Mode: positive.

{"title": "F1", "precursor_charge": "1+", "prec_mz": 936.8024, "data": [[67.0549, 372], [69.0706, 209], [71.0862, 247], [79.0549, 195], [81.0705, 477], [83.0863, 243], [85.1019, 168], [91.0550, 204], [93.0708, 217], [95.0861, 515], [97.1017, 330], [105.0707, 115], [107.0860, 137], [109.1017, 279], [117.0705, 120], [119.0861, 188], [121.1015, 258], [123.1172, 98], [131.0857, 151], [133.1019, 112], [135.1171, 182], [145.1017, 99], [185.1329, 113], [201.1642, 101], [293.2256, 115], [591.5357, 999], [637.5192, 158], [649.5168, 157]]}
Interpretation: C60H106NO6+; most likely C60H102O6 as [M+NH4]+. No structure assigned. (p = 0.94). Retention time: 891 s.
Annotated peaks: m/z 67.0549 C5H7+; m/z 69.0706 C5H9+; m/z 71.0862 C5H11+; m/z 79.0549 C6H7+; m/z 81.0705 C6H9+; m/z 83.0863 C6H11+; m/z 85.1019 C6H13+; m/z 91.0550 C7H7+; m/z 93.0708 C7H9+; m/z 95.0861 C7H11+; m/z 97.1017 C7H13+; m/z 105.0707 C8H9+; m/z 107.0860 C8H11+; m/z 109.1017 C8H13+; m/z 117.0705 C9H9+; m/z 119.0861 C9H11+; m/z 121.1015 C9H13+; m/z 123.1172 C9H15+; m/z 131.0857 C10H11+; m/z 133.1019 C10H13+; m/z 135.1171 C10H15+; m/z 145.1017 C11H13+; m/z 185.1329 C14H17+; m/z 201.1642 C15H21+; m/z 591.5357 C38H71O4+; m/z 637.5192 C42H69O4+

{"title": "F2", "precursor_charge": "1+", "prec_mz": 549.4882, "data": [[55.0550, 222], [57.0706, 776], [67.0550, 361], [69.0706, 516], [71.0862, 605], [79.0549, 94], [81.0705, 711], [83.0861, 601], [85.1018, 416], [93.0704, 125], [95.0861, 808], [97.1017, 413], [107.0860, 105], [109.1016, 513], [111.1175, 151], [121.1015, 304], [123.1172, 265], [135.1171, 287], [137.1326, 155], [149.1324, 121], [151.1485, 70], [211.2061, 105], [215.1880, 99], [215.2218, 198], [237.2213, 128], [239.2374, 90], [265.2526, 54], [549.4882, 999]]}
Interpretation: The ion is C35H65O4+. (p = 1.00). Retention time: 893 s.
Annotated peaks: m/z 55.0550 C4H7+; m/z 57.0706 C4H9+; m/z 67.0550 C5H7+; m/z 69.0706 C5H9+; m/z 71.0862 C5H11+; m/z 79.0549 C6H7+; m/z 81.0705 C6H9+; m/z 83.0861 C6H11+; m/z 85.1018 C6H13+; m/z 93.0704 C7H9+; m/z 95.0861 C7H11+; m/z 97.1017 C7H13+; m/z 107.0860 C8H11+; m/z 109.1016 C8H13+; m/z 111.1175 C8H15+; m/z 121.1015 C9H13+; m/z 123.1172 C9H15+; m/z 135.1171 C10H15+; m/z 137.1326 C10H17+; m/z 149.1324 C11H17+; m/z 151.1485 C11H19+; m/z 211.2061 C14H27O+; m/z 239.2374 C16H31O+; m/z 549.4882 C35H65O4+ precursor

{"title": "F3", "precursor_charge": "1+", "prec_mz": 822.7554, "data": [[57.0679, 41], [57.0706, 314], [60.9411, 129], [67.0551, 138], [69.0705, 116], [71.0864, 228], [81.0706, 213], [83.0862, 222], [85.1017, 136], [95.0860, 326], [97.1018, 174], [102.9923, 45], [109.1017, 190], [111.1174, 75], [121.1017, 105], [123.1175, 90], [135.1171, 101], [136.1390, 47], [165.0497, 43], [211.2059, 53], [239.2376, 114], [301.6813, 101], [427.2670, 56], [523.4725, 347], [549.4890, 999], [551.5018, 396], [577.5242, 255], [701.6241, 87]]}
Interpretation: triacylglycerol; TG 48:1; C51H96O6; [M+NH4]+. Retention time: 897 s.
Annotated peaks: m/z 57.0706 C4H9+; m/z 67.0551 C5H7+; m/z 69.0705 C5H9+; m/z 71.0864 C5H11+; m/z 81.0706 C6H9+; m/z 83.0862 C6H11+; m/z 85.1017 C6H13+; m/z 95.0860 C7H11+; m/z 97.1018 C7H13+; m/z 109.1017 C8H13+; m/z 111.1174 C8H15+; m/z 121.1017 C9H13+; m/z 123.1175 C9H15+; m/z 135.1171 C10H15+; m/z 211.2059 C14H27O+; m/z 239.2376 C16H31O+; m/z 523.4725 C33H63O4+; m/z 549.4890 C35H65O4+; m/z 577.5242 C37H69O4+

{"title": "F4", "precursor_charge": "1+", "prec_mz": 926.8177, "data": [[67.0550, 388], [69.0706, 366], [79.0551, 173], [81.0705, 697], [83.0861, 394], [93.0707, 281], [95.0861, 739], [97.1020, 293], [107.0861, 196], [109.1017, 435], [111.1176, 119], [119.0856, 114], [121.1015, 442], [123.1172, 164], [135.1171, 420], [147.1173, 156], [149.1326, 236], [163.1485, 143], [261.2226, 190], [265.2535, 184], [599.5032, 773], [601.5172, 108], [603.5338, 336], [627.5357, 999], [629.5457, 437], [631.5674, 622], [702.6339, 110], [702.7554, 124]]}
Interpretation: Lipid: TG 56:5 (C59H104O6, [M+NH4]+). Retention time: 898 s.
Annotated peaks: m/z 67.0550 C5H7+; m/z 69.0706 C5H9+; m/z 79.0551 C6H7+; m/z 81.0705 C6H9+; m/z 83.0861 C6H11+; m/z 93.0707 C7H9+; m/z 95.0861 C7H11+; m/z 97.1020 C7H13+; m/z 107.0861 C8H11+; m/z 109.1017 C8H13+; m/z 111.1176 C8H15+; m/z 119.0856 C9H11+; m/z 121.1015 C9H13+; m/z 123.1172 C9H15+; m/z 135.1171 C10H15+; m/z 147.1173 C11H15+; m/z 149.1326 C11H17+; m/z 163.1485 C12H19+; m/z 261.2226 C18H29O+; m/z 265.2535 C18H33O+; m/z 627.5357 C41H71O4+; m/z 631.5674 C41H75O4+

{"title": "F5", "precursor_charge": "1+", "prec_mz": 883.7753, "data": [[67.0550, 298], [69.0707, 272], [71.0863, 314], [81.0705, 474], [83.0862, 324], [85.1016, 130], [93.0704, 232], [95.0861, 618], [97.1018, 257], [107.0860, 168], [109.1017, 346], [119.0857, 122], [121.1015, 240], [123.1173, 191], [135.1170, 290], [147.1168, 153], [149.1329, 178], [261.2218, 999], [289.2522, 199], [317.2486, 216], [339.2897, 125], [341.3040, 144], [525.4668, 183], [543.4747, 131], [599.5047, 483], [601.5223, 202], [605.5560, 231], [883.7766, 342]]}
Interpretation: C57H103O6+; most likely C57H102O6 as [M+H]+. No structure assigned. Class: Glycerolipids. (p = 0.99). Retention time: 898 s.
Annotated peaks: m/z 67.0550 C5H7+; m/z 69.0707 C5H9+; m/z 71.0863 C5H11+; m/z 81.0705 C6H9+; m/z 83.0862 C6H11+; m/z 85.1016 C6H13+; m/z 93.0704 C7H9+; m/z 95.0861 C7H11+; m/z 97.1018 C7H13+; m/z 107.0860 C8H11+; m/z 109.1017 C8H13+; m/z 119.0857 C9H11+; m/z 121.1015 C9H13+; m/z 123.1173 C9H15+; m/z 135.1170 C10H15+; m/z 147.1168 C11H15+; m/z 149.1329 C11H17+; m/z 261.2218 C18H29O+; m/z 317.2486 C21H33O2+; m/z 339.2897 C21H39O3+; m/z 525.4668 C36H61O2+; m/z 599.5047 C39H67O4+; m/z 601.5223 C39H69O4+; m/z 883.7766 C57H103O6+ precursor

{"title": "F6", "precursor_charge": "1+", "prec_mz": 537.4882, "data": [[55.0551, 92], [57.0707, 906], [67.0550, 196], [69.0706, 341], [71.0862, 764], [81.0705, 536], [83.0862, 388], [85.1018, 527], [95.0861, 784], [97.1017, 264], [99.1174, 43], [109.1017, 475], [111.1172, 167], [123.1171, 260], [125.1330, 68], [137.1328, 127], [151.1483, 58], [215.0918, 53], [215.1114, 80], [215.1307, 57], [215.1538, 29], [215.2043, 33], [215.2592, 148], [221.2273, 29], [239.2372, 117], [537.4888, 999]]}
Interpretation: The ion is C34H65O4+. Class: Glycerolipids. (p = 1.00). Retention time: 899 s.
Annotated peaks: m/z 55.0551 C4H7+; m/z 57.0707 C4H9+; m/z 67.0550 C5H7+; m/z 69.0706 C5H9+; m/z 71.0862 C5H11+; m/z 81.0705 C6H9+; m/z 83.0862 C6H11+; m/z 85.1018 C6H13+; m/z 95.0861 C7H11+; m/z 97.1017 C7H13+; m/z 99.1174 C7H15+; m/z 109.1017 C8H13+; m/z 111.1172 C8H15+; m/z 123.1171 C9H15+; m/z 125.1330 C9H17+; m/z 137.1328 C10H17+; m/z 151.1483 C11H19+; m/z 239.2372 C16H31O+; m/z 537.4888 C34H65O4+ precursor

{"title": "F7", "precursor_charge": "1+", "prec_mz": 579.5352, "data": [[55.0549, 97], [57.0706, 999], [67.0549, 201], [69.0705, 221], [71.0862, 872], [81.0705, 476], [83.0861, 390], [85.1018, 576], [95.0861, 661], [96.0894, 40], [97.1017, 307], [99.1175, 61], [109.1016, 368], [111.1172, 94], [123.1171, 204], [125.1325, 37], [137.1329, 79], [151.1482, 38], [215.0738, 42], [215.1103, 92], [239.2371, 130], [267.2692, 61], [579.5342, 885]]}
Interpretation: The ion is C37H71O4+. Class: Glycerolipids. (p = 1.00). Retention time: 899 s.
Annotated peaks: m/z 55.0549 C4H7+; m/z 57.0706 C4H9+; m/z 67.0549 C5H7+; m/z 69.0705 C5H9+; m/z 71.0862 C5H11+; m/z 81.0705 C6H9+; m/z 83.0861 C6H11+; m/z 85.1018 C6H13+; m/z 95.0861 C7H11+; m/z 97.1017 C7H13+; m/z 99.1175 C7H15+; m/z 109.1016 C8H13+; m/z 111.1172 C8H15+; m/z 123.1171 C9H15+; m/z 137.1329 C10H17+; m/z 239.2371 C16H31O+; m/z 267.2692 C18H35O+; m/z 579.5342 C37H71O4+ precursor

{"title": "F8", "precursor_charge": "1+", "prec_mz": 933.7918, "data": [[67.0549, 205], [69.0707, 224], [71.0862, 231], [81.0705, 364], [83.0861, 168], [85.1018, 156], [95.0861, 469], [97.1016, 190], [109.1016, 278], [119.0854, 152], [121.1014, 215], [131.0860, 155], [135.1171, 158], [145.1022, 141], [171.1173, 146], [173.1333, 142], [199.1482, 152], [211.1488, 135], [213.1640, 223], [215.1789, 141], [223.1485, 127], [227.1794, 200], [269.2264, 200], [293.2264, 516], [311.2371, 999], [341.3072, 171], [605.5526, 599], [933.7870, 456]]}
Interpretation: Ion formula probably C61H105O6+. Retention time: 899 s.
Annotated peaks: m/z 67.0549 C5H7+; m/z 69.0707 C5H9+; m/z 71.0862 C5H11+; m/z 81.0705 C6H9+; m/z 83.0861 C6H11+; m/z 85.1018 C6H13+; m/z 95.0861 C7H11+; m/z 97.1016 C7H13+; m/z 109.1016 C8H13+; m/z 119.0854 C9H11+; m/z 121.1014 C9H13+; m/z 131.0860 C10H11+; m/z 135.1171 C10H15+; m/z 145.1022 C11H13+; m/z 171.1173 C13H15+; m/z 173.1333 C13H17+; m/z 199.1482 C15H19+; m/z 211.1488 C16H19+; m/z 213.1640 C16H21+; m/z 223.1485 C17H19+; m/z 311.2371 C22H31O+; m/z 341.3072 C21H41O3+; m/z 605.5526 C39H73O4+; m/z 933.7870 C61H105O6+ precursor

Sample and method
Source: Danio rerio
Instrument: Thermo Q Exactive HF-X Orbitrap
Preparation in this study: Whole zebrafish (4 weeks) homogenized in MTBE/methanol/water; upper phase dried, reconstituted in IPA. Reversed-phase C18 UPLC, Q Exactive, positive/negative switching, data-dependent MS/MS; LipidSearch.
Genotype: wild type
Time: 4 weeks
Method: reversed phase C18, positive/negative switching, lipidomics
Material: muscle
Sample: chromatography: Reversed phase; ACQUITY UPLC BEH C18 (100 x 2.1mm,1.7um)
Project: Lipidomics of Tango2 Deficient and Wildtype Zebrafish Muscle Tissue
